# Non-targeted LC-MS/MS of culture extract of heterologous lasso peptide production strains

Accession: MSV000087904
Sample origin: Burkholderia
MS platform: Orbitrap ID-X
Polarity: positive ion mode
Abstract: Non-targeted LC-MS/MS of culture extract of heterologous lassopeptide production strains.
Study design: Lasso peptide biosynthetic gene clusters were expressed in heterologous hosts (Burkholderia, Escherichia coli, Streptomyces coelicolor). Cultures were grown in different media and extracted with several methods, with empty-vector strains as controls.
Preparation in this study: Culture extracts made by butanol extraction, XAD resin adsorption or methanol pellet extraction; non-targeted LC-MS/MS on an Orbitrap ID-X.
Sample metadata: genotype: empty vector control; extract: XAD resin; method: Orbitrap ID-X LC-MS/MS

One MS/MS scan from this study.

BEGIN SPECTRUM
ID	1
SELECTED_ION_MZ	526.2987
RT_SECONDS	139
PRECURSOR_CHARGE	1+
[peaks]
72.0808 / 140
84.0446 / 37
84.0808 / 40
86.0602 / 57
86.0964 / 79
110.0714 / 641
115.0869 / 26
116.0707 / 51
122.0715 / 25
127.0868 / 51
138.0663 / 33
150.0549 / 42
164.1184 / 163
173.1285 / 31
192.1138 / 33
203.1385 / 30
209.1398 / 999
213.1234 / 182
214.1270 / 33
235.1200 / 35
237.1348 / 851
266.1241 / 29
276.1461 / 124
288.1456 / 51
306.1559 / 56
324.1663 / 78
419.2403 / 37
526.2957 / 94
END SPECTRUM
Likely formula C23H39N7O7 ([M+H]+, ion C23H40N7O7+). Estimated probability 0.98.
Possible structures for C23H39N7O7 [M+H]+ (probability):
- CC(C)CC(NC(=O)C(CO)NC(=O)C(NC(=O)C(N)Cc1cnc[nH]1)C(C)C)C(=O)NC(C)C(=O)O (in silico) (11%)
- CCC(C)C(NC(=O)C(CO)NC(=O)C(NC(=O)C(N)Cc1cnc[nH]1)C(C)C)C(=O)NC(C)C(=O)O (in silico) (3%)
- other (86%)
Peaks:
- 526.2957 C23H40N7O7+ (precursor)
- 324.1663 C14H22N5O4+
- 288.1456 C14H18N5O2+
- 276.1461 C13H18N5O2+
- 237.1348 C11H17N4O2+
- 213.1234 C10H17N2O3+
- 209.1398 C10H17N4O+
- 164.1184 C9H14N3+
- 150.0549 C8H8NO2+
- 127.0868 C6H11N2O+
- 116.0707 C5H10NO2+
- 110.0714 C5H8N3+
- 86.0964 C5H12N+
- 86.0602 C4H8NO+
- 72.0808 C4H10N+
